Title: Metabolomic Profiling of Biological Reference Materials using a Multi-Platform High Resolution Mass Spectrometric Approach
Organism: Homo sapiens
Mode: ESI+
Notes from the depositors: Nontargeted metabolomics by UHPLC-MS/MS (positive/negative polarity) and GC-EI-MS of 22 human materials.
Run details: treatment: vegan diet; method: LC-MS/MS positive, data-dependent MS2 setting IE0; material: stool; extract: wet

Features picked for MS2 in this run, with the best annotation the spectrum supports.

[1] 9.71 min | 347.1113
178.0835 / 2; 192.0633 / 6; 237.0915 / 3; 265.0858 / 25 C17H13O3+ (CH6O4 lost); 283.0961 / 6 C17H15O4+ (CH2O2 + H2O lost); 293.0786 / 3; 301.1065 / 2; 311.0911 / 100 C18H15O5+ (2 H2O lost)
Annotation?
Likely formula C18H18O7 ([M+H]+, ion C18H19O7+).
Candidates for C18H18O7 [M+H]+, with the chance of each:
10% Icacenone, O=C1CC2C(CC3OC(=O)C4C3C23COC4(O)C(O)C3)c2occc21
6% O=C1OCC(C(O)c2ccc(O)c(O)c2)C1Cc1ccc(O)c(O)c1
3% O=C(O)CCCC1=C(CCCC(=O)O)C(=O)c2c(O)cccc2C1=O
81% not listed

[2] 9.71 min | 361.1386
201.1227 / 7; 227.1175 / 7 C14H15N2O+; 255.1129 / 29 C15H15N2O2+; 273.1231 / 100 C15H17N2O3+ (C3H4O3 lost); 283.1077 / 43 C16H15N2O3+ (C2H6O3 lost); 301.1179 / 76 C16H17N2O4+ (C2H4O2 lost); 315.1324 / 18; 333.1439 / 35 C17H21N2O5+ (CO lost); 343.1277 / 23 C18H19N2O5+ (H2O lost); 361.1380 / 72 C18H21N2O6+ (precursor)
Identity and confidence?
Likely formula C18H20N2O6 ([M+H]+, ion C18H21N2O6+).
Candidates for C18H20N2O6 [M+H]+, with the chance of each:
9% CC1=C(CCC(=O)O)C(=Cc2[nH]c(C=O)c(C)c2CCC(=O)O)NC1=O (in silico)
3% Cc1c(-c2[nH]c(C=O)c(CCC(=O)O)c2C)[nH]c(C=O)c1CCC(=O)O (in silico)
3% Cc1c(C=O)[nH]c(-c2[nH]c(C=O)c(C)c2CCC(=O)O)c1CCC(=O)O (in silico)
85% not listed

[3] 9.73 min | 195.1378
79.0542 / 9 C6H7+; 81.0699 / 7 C6H9+; 93.0699 / 13 C7H9+; 125.0598 / 11 C7H9O2+ (C5H10 lost); 133.1010 / 9 C10H13+ (C2H6O2 lost); 135.1168 / 100 C10H15+ (C2H4O2 lost); 149.1324 / 10 C11H17+ (CH2O2 lost); 151.1117 / 11 C10H15O+ (C2H4O lost); 177.1274 / 19 C12H17O+ (H2O lost); 195.1378 / 27 C12H19O2+ (precursor)
What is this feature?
Composition C12H19O2+; not identified further.

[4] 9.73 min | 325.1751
138.0914 / 10 C8H12NO+; 140.1069 / 7 C8H14NO+; 150.0549 / 17 C8H8NO2+; 152.0706 / 22 C8H10NO2+; 156.1020 / 9 C8H14NO2+; 170.0810 / 7 C8H12NO3+; 289.1544 / 100 C16H21N2O3+ (2 H2O lost); 290.1385 / 8 C16H20NO4+ (H2O + NH3 lost); 307.1648 / 22 C16H23N2O4+ (H2O lost); 325.1785 / 7 C16H25N2O5+ (precursor)
What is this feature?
Likely formula C16H24N2O5 ([M+H]+, ion C16H25N2O5+).

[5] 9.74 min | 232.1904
55.0544 / 2 C4H7+; 84.0808 / 3 C5H10N+; 100.0756 / 2 C5H10NO+; 101.0597 / 5 C5H9O2+; 112.0757 / 13 C6H10NO+; 114.1278 / 6 C7H16N+; 130.0863 / 5 C6H12NO2+; 196.1696 / 10 C12H22NO+ (2 H2O lost); 214.1801 / 29 C12H24NO2+ (H2O lost); 232.1906 / 100 C12H26NO3+ (precursor)
Which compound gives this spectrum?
Likely formula C12H25NO3 ([M+H]+, ion C12H26NO3+).

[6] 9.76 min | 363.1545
152.0706 / 10 C8H10NO2+; 166.0862 / 37 C9H12NO2+; 194.0812 / 100 C10H12NO3+; 275.1390 / 10 C15H19N2O3+ (C3H4O3 lost); 285.1238 / 2; 303.1341 / 14 C16H19N2O4+ (C2H4O2 lost); 317.1492 / 7 C17H21N2O4+ (CH2O2 lost); 335.1594 / 5 C17H23N2O5+ (CO lost); 345.1438 / 17 C18H21N2O5+ (H2O lost); 363.1549 / 21 C18H23N2O6+ (precursor)
Annotation?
Ion formula probably C18H23N2O6+.

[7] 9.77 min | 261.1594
60.0810 / 26 C3H10N+; 160.0757 / 23 C10H10NO+; 201.1677 / 7; 202.0862 / 100 C12H12NO2+ (C3H9N lost); 261.1595 / 16 C15H21N2O2+ (precursor)
Annotation?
Composition C15H21N2O2+; not identified further.
Candidates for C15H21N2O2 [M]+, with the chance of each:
21% 2-(4-acetyloxy-1H-indol-3-yl)ethyl-trimethylazanium, CC(=O)Oc1cccc2[nH]cc(CC[N+](C)(C)C)c12
11% COC(=O)C(Cc1c[nH]c2ccccc12)[N+](C)(C)C
68% not listed

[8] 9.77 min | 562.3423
87.0441 / 22 C4H7O2+; 89.0597 / 72 C4H9O2+; 103.0390 / 100 C4H7O3+; 131.0702 / 12 C6H11O3+; 133.0860 / 79 C6H13O3+; 147.0652 / 18 C6H11O4+; 177.1121 / 29 C8H17O4+; 235.1175 / 11 C10H19O6+; 517.2849 / 25 C22H45O13+ (C2H7N lost); 562.3428 / 29 C24H52NO13+ (precursor)
Best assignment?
Likely formula C24H48O13 ([M+NH4]+, ion C24H52NO13+). Likely class: Carboxylic acids and derivatives.
Candidates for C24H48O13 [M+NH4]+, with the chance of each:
19% CCOC(=O)COCCOCCOCCOCCOCCOCCOCCOCCOCCOCCO (in silico)
3% COC(=O)CCOCCOCCOCCOCCOCCOCCOCCOCCOCCOCCO
78% not listed

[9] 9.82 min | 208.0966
55.0545 / 27 C4H7+; 101.0597 / 69 C5H9O2+; 108.0444 / 100 C6H6NO+; 120.0807 / 31 C8H10N+ (C3H4O3 lost); 122.0600 / 31 C7H8NO+ (C4H6O2 lost); 148.0757 / 20 C9H10NO+ (C2H4O2 lost); 150.0914 / 23 C9H12NO+ (C2H2O2 lost); 162.0911 / 28 C10H12NO+ (CH2O2 lost); 180.1019 / 76 C10H14NO2+ (CO lost); 208.0967 / 53 C11H14NO3+ (precursor)
Best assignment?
Composition C11H14NO3+; not identified further.
Candidates, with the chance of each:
6% 5-[2-formyl-5-(hydroxymethyl)pyrrol-1-yl]pentanoic acid, O=Cc1ccc(CO)n1CCCCC(=O)O as [M+H-H2O]+ (in silico)
6% CC(C)C1C(=O)OCc2ccc(C=O)n21 as [M+H]+
3% CC(CC(=O)O)Cn1c(C=O)ccc1CO as [M+H-H2O]+ (in silico)
85% not listed

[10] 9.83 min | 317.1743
158.1540 / 13; 211.1483 / 17 C16H19+; 239.1432 / 21 C17H19O+ (C2H6O3 lost); 240.1515 / 8 C17H20O+•; 253.1583 / 20 C18H21O+ (CH2O2 + H2O lost); 257.1536 / 31 C17H21O2+ (C2H4O2 lost); 271.1690 / 40 C18H23O2+ (CH2O2 lost); 281.1538 / 39 C19H21O2+ (2 H2O lost); 299.1649 / 40 C19H23O3+ (H2O lost); 317.1761 / 100 C19H25O4+ (precursor)
Best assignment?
Composition C19H25O4+; not identified further.

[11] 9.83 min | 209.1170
109.0478 / 17; 121.1012 / 40 C9H13+ (C3H4O3 lost); 131.0858 / 29 C10H11+ (C2H6O3 lost); 135.1172 / 27 C10H15+ (C2H2O3 lost); 145.1014 / 37 C11H13+ (CH2O2 + H2O lost); 149.0961 / 73 C10H13O+ (C2H4O2 lost); 163.1117 / 85 C11H15O+ (CH2O2 lost); 167.1068 / 24 C10H15O2+ (C2H2O lost); 191.1066 / 88 C12H15O2+ (H2O lost); 209.1169 / 100 C12H17O3+ (precursor)
What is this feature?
Composition C12H17O3+; not identified further.

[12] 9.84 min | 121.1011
55.0545 / 4 C4H7+ (C5H6 lost); 67.0544 / 28 C5H7+ (C4H6 lost); 79.0542 / 58 C6H7+ (C3H6 lost); 91.0542 / 3 C7H7+ (C2H6 lost); 93.0698 / 63 C7H9+ (C2H4 lost); 95.0491 / 2; 105.0699 / 2; 121.1011 / 100 C9H13+ (precursor)
Annotation?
Composition C9H13+; not identified further.

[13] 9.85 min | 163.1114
67.0544 / 3 C5H7+ (C6H8O lost); 79.0542 / 11 C6H7+ (C5H8O lost); 81.0699 / 4 C6H9+ (C5H6O lost); 93.0698 / 12 C7H9+ (C4H6O lost); 107.0855 / 10 C8H11+ (C3H4O lost); 119.0855 / 20 C9H11+ (C2H4O lost); 121.1011 / 7 C9H13+ (C2H2O lost); 135.1168 / 33 C10H15+ (CO lost); 145.1011 / 11 C11H13+ (H2O lost); 163.1116 / 100 C11H15O+ (precursor)
Best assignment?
Composition C11H15O+; not identified further.

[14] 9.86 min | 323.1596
124.0757 / 26 C7H10NO+; 164.0705 / 59 C9H10NO2+; 182.0812 / 100 C9H12NO3+; 306.1335 / 3
Identity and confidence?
Ion formula probably C16H23N2O5+.

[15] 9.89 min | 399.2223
73.0284 / 98 C3H5O2+; 87.0442 / 3; 89.0596 / 100 C4H9O2+; 107.0704 / 4 C4H11O3+; 117.0545 / 4; 131.0706 / 2; 133.0859 / 62 C6H13O3+; 177.1121 / 13 C8H17O4+; 205.1065 / 3; 371.2262 / 4 C16H35O9+ (CO lost)
Identity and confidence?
Likely formula C17H34O10 ([M+H]+, ion C17H35O10+).
Candidates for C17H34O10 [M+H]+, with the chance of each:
17% O=COCCOCCOCCOCCOCCOCCOCCOCCO (in silico)
15% O=C(O)CCOCCOCCOCCOCCOCCOCCOCCO
68% not listed

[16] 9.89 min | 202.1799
55.0545 / 4 C4H7+; 83.0491 / 2 C5H7O+; 85.1010 / 1 C6H13+; 100.0756 / 11 C5H10NO+; 101.0597 / 13 C5H9O2+; 102.1277 / 9 C6H16N+; 124.0759 / 1; 184.1697 / 3 C11H22NO+ (H2O lost); 199.0668 / 1; 202.1800 / 100 C11H24NO2+ (precursor)
What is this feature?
Likely formula C11H23NO2 ([M+H]+, ion C11H24NO2+). Likely class: Fatty Acyls.
Candidates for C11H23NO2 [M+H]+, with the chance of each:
30% N-hexyl-5-hydroxypentanamide, CCCCCCNC(=O)CCCCO
4% 5-(hexylamino)pentanoic acid, CCCCCCNCCCCC(=O)O
4% N-hexyl-4-hydroxypentanamide, CCCCCCNC(=O)CCC(C)O
62% not listed

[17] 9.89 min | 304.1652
72.0808 / 81 C4H10N+; 86.0963 / 5 C5H12N+; 127.0868 / 5 C6H11N2O+; 140.0708 / 6; 188.0706 / 75 C11H10NO2+; 205.0969 / 100 C11H13N2O2+ (C5H9NO lost); 258.1107 / 5; 258.1578 / 5; 286.1082 / 6; 304.1646 / 73 C16H22N3O3+ (precursor)
Identity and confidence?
Tentative: Val-trp (C16H21N3O3, [M+H]+), CC(C)C(N)C(=O)NC(Cc1c[nH]c2ccccc12)C(=O)O, or a close isomer. Belongs to Organic acids and derivatives > Carboxylic acids and derivatives.

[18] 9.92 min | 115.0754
55.0545 / 4; 69.0700 / 100 C5H9+ (CH2O2 lost); 73.0648 / 29 C4H9O+ (C2H2O lost); 92.0562 / 3; 97.0648 / 25 C6H9O+ (H2O lost); 115.0753 / 14 C6H11O2+ (precursor)
Annotation?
Likely formula C6H10O2 ([M+H]+, ion C6H11O2+). Likely class: Lactones.

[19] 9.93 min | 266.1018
84.0445 / 19 C4H6NO+; 91.0542 / 30 C7H7+ benzyl/tropylium; 92.0815 / 4; 102.0549 / 20 C4H8NO2+; 102.0613 / 3; 130.0499 / 100 C5H8NO3+; 148.0604 / 48 C5H10NO4+ (*NC(CCC(=O)O)C(=O)O); 220.0972 / 9 C12H14NO3+ (CH2O2 lost); 248.0950 / 3; 248.1274 / 3
Annotation?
[M+H]+ of N-Phenylacetylglutamic acid (C13H15NO5); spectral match. O=C(O)CCC(NC(=O)Cc1ccccc1)C(=O)O. (Organic acids and derivatives / Carboxylic acids and derivatives)

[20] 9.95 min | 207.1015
109.0283 / 10 C6H5O2+ (C6H10O lost); 119.0855 / 43 C9H11+ (C3H4O3 lost); 125.0597 / 33; 133.1012 / 19 C10H13+ (C2H2O3 lost); 147.0804 / 11 C10H11O+ (C2H4O2 lost); 161.0960 / 100 C11H13O+ (CH2O2 lost); 163.1115 / 10; 179.1066 / 38 C11H15O2+ (CO lost); 189.0909 / 34 C12H13O2+ (H2O lost); 207.1010 / 73 C12H15O3+ (precursor)
What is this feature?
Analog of Terrecyclic Acid (C=C1C(=O)CC2C3CCC(C(=O)O)C12CC3(C)C); mass difference -42.0470, -C3H6. Ion C12H15O3+, neutral C12H14O3. The link is tentative.

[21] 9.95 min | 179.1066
91.0541 / 11 C7H7+ (C4H8O2 lost); 105.0698 / 4 C8H9+ (C3H6O2 lost); 117.0698 / 6 C9H9+ (C2H6O2 lost); 119.0855 / 100 C9H11+ (C2H4O2 lost); 133.1011 / 36 C10H13+ (CH2O2 lost); 135.0804 / 3 C9H11O+ (C2H4O lost); 137.0960 / 12 C9H13O+ (C2H2O lost); 151.1118 / 3; 161.0960 / 21 C11H13O+ (H2O lost); 179.1065 / 51 C11H15O2+ (precursor)
Identity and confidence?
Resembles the [M+H-H2O]+ spectrum of 3-hydroxy-4,6-nonadienoic acid (CCC=CC=CC(O)CC(=O)O, m/z 153.0910); the precursor differs by +C2H2. Ion formula C11H15O2+. Suggests C2H2 more (two carbons and a double bond). The scaffold is a hypothesis. Possibly an in-source product of 20.

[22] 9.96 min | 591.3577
73.0647 / 2; 87.0440 / 12 C4H7O2+; 89.0596 / 100 C4H9O2+ (*CCOCCO); 107.0703 / 2; 131.0703 / 4 C6H11O3+; 133.0858 / 66 C6H13O3+ (*CCOCCOCCO); 175.0965 / 2 C8H15O4+; 177.1120 / 15 C8H17O4+ (*CCOCCOCCOCCO)
Annotation?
Level 2: HO-PEG13-OH | C26H54O14 | [M+H]+ | OCCOCCOCCOCCOCCOCCOCCOCCOCCOCCOCCOCCOCCO

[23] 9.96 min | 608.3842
73.0648 / 2 C4H9O+; 87.0440 / 12 C4H7O2+; 89.0596 / 100 C4H9O2+; 131.0703 / 5; 133.0859 / 81 C6H13O3+; 175.0965 / 3; 177.1120 / 26 C8H17O4+; 221.1382 / 4 C10H21O5+; 591.3583 / 8
Annotation?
Formula C26H54O14, ion [M+NH4]+. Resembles HO-PEG13-OH (OCCOCCOCCOCCOCCOCCOCCOCCOCCOCCOCCOCCOCCO) but not peak for peak; possibly an isomer.

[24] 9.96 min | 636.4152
87.0441 / 11 C4H7O2+; 89.0596 / 100 C4H9O2+; 131.0703 / 6 C6H11O3+; 133.0859 / 86 C6H13O3+; 175.0965 / 4; 177.1121 / 30 C8H17O4+; 221.1382 / 6 C10H21O5+; 283.1750 / 2; 591.3584 / 12 C26H55O14+ (C2H7N lost); 636.4157 / 19 C28H62NO14+ (precursor)
Identity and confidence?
Likely formula C28H58O14 ([M+NH4]+, ion C28H62NO14+). Likely class: Organooxygen compounds.
Candidates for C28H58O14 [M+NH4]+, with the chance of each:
19% CCOCCOCCOCCOCCOCCOCCOCCOCCOCCOCCOCCOCCOCCO
13% OCCOCCOCCOCCOCCOCCOCCCCOCCOCCOCCOCCOCCOCCO (in silico)
68% not listed

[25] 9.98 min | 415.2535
87.0440 / 5 C4H7O2+; 89.0596 / 100 C4H9O2+; 107.0702 / 3 C4H11O3+; 133.0859 / 67 C6H13O3+; 177.1120 / 15 C8H17O4+; 415.2542 / 4 C18H39O10+ (precursor)
What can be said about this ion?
Level 3: C18H38O10 | [M+H]+ | Nonaethylene glycol or isomer | C(COCCOCCO)OCCOCCOCCOCCOCCOCCO. (Organic oxygen compounds > Organooxygen compounds)

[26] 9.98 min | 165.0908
69.0336 / 11 C4H5O+ (C6H8O lost); 83.0491 / 5 C5H7O+ (C5H6O lost); 85.0283 / 4; 91.0542 / 18 C7H7+ (C3H6O2 lost); 111.0440 / 4; 119.0855 / 100 C9H11+ (CH2O2 lost); 129.0545 / 3; 137.0961 / 28 C9H13O+ (CO lost); 147.0803 / 7 C10H11O+ (H2O lost); 165.0909 / 9 C10H13O2+ (precursor)
Best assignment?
Composition C10H13O2+; not identified further.

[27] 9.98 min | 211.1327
69.0700 / 13 C5H9+ (*CC=CCC); 105.0698 / 7 C8H9+; 133.1011 / 100 C10H13+ (C2H6O3 lost); 147.1167 / 26 C11H15+ (CH2O2 + H2O lost); 151.1117 / 82 C10H15O+ (*C1CCC(=O)C1CC=CCC); 155.0702 / 31 C8H11O3+ (*CC1C(=O)CCC1CC(=O)O); 165.1273 / 8 C11H17O+ (CH2O2 lost); 175.1117 / 17 C12H15O+ (2 H2O lost); 193.1222 / 55 C12H17O2+ (H2O lost); 211.1324 / 58 C12H19O3+ (precursor)
Identity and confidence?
Putatively Jasmonic acid (C12H18O3, [M+H]+): CCC=CCC1C(=O)CCC1CC(=O)O. Class: Lipids and lipid-like molecules > Fatty Acyls.

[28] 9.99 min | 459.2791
87.0440 / 7 C4H7O2+; 89.0596 / 100 C4H9O2+ (*CCOCCO); 107.0702 / 3; 131.0702 / 3; 133.0858 / 66 C6H13O3+ (*CCOCCOCCO); 177.1120 / 15 C8H17O4+ (*CCOCCOCCOCCO); 459.2816 / 2 C20H43O11+ (precursor)
Which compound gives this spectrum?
[M+H]+ of C20H42O11: decaethylene glycol, OCCOCCOCCOCCOCCOCCOCCOCCOCCOCCO. Likely class: Organooxygen compounds.
Candidates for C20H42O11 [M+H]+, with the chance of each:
92% decaethylene glycol, OCCOCCOCCOCCOCCOCCOCCOCCOCCOCCO
8% not listed

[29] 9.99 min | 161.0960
67.0543 / 4 C5H7+ (C6H6O lost); 91.0542 / 46 C7H7+ (C4H6O lost); 105.0698 / 21 C8H9+ (C3H4O lost); 117.0698 / 40 C9H9+ (C2H4O lost); 119.0855 / 53 C9H11+ (C2H2O lost); 128.0619 / 4; 131.0853 / 4 C10H11+ (CH2O lost); 133.1011 / 39 C10H13+ (CO lost); 143.0855 / 11 C11H11+ (H2O lost); 161.0960 / 100 C11H13O+ (precursor)
Annotation?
Composition C11H13O+; not identified further.

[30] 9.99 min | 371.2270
87.0440 / 4; 89.0596 / 100 C4H9O2+ (*CCOCCO); 107.0703 / 3; 133.0859 / 72 C6H13O3+ (*CCOCCOCCO); 177.1120 / 16 C8H17O4+ (*CCOCCOCCOCCO); 371.2274 / 5 C16H35O9+ (precursor)
What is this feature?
[M+H]+ of C16H34O9: Octaethylene glycol, OCCOCCOCCOCCOCCOCCOCCOCCO. Likely class: Organooxygen compounds.
Candidates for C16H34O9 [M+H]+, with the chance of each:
92% Octaethylene glycol, OCCOCCOCCOCCOCCOCCOCCOCCO
8% not listed

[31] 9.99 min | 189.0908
91.0541 / 9 C7H7+ (C5H6O2 lost); 117.0697 / 9 C9H9+ (C3H4O2 lost); 119.0855 / 5 C9H11+ (C3H2O2 lost); 133.1011 / 13 C10H13+ (C2O2 lost); 143.0855 / 21 C11H11+ (CH2O2 lost); 145.1012 / 7 C11H13+ (CO2 lost); 147.0802 / 5 C10H11O+ (C2H2O lost); 161.0960 / 100 C11H13O+ (CO lost); 171.0802 / 9 C12H11O+ (H2O lost); 189.0909 / 89 C12H13O2+ (precursor)
What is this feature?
Composition C12H13O2+; not identified further.

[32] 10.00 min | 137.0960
67.0543 / 5 C5H7+ (C4H6O lost); 81.0699 / 7 C6H9+ (C3H4O lost); 91.0541 / 13 C7H7+ (C2H6O lost); 93.0698 / 6 C7H9+ (C2H4O lost); 95.0491 / 2 C6H7O+ (C3H6 lost); 95.0854 / 8 C7H11+ (C2H2O lost); 109.0649 / 2 C7H9O+ (C2H4 lost); 109.1011 / 4 C8H13+ (CO lost); 119.0855 / 20 C9H11+ (H2O lost); 137.0961 / 100 C9H13O+ (precursor)
Annotation?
Composition C9H13O+; not identified further.

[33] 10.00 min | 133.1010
55.0545 / 4 C4H7+ (C6H6 lost); 67.0544 / 6 C5H7+ (C5H6 lost); 79.0542 / 5 C6H7+ (C4H6 lost); 89.0596 / 20; 91.0542 / 61 C7H7+ (C3H6 lost); 105.0698 / 63 C8H9+ (C2H4 lost); 131.0855 / 4; 133.1011 / 100 C10H13+ (precursor)
Best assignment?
Composition C10H13+; not identified further.

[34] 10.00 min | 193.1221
91.0541 / 5 C7H7+; 105.0697 / 6 C8H9+ (C4H8O2 lost); 107.0854 / 2; 119.0855 / 4; 131.0854 / 6 C10H11+ (C2H6O2 lost); 133.1011 / 100 C10H13+ (C2H4O2 lost); 147.1167 / 17 C11H15+ (CH2O2 lost); 151.1116 / 3; 175.1116 / 14 C12H15O+ (H2O lost); 193.1221 / 45 C12H17O2+ (precursor)
Annotation?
Composition C12H17O2+; not identified further.

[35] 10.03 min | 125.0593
69.0336 / 7 C4H5O+ (C3H4O lost); 69.0700 / 22 C5H9+ (C2O2 lost); 79.0543 / 35 C6H7+ (CH2O2 lost); 81.0336 / 11 C5H5O+ (C2H4O lost); 83.0491 / 49 C5H7O+ (C2H2O lost); 97.0283 / 15 C5H5O2+ (C2H4 lost); 97.0649 / 40 C6H9O+ (CO lost); 102.0218 / 35; 120.0326 / 16; 125.0598 / 100 C7H9O2+ (precursor)
What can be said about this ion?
Composition C7H9O2+; not identified further.

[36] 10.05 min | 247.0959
161.0592 / 5 C10H9O2+ (C4H6O2 lost); 163.0392 / 13 C9H7O3+ (C5H8O lost); 175.0897 / 5; 183.0812 / 7 C13H11O+ (CH2O2 + H2O lost); 187.0754 / 99 C12H11O2+ (C2H4O2 lost); 189.0546 / 10 C11H9O3+ (C3H6O lost); 201.0911 / 57 C13H13O2+ (CH2O2 lost); 205.0860 / 7 C12H13O3+ (C2H2O lost); 229.0857 / 22 C14H13O3+ (H2O lost); 247.0957 / 100 C14H15O4+ (precursor)
Identity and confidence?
Composition C14H15O4+; not identified further.

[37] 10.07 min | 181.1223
57.0702 / 12 C4H9+; 83.0492 / 7 C5H7O+ (C6H10O lost); 95.0491 / 4; 97.0649 / 3; 121.1012 / 12 C9H13+ (C2H4O2 lost); 125.0598 / 42 C7H9O2+ (C4H8 lost); 135.1168 / 3; 145.1012 / 3; 163.1117 / 100 C11H15O+ (H2O lost); 181.1223 / 74 C11H17O2+ (precursor)
Identity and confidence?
Likely formula C11H16O2 ([M+H]+, ion C11H17O2+).
Candidates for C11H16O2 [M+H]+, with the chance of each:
10% 3-methyl-1-(7-oxabicyclo[2.2.1]heptan-2-yl)but-2-en-1-one, CC(C)=CC(=O)C1CC2CCC1O2
6% 2,2-dimethyl-5,6,7,8-tetrahydro-3H-chromen-4-one, CC1(C)CC(=O)C2=C(CCCC2)O1
3% CC(C)=CC(=O)CC1CCCC1=O (in silico)
81% not listed

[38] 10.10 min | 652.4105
87.0441 / 13 C4H7O2+; 89.0596 / 100 C4H9O2+; 107.0702 / 3; 131.0703 / 6 C6H11O3+; 133.0859 / 78 C6H13O3+; 175.0965 / 4 C8H15O4+; 177.1121 / 26 C8H17O4+; 221.1381 / 5 C10H21O5+; 635.3844 / 6
What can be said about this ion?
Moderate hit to HO-PEG14-OH, C(CO)OCCOCCOCCOCCOCCOCCOCCOCCOCCOCCOCCOCCOCCO; C28H58O15 as [M+NH4]+. The formula is firmer than the structure.
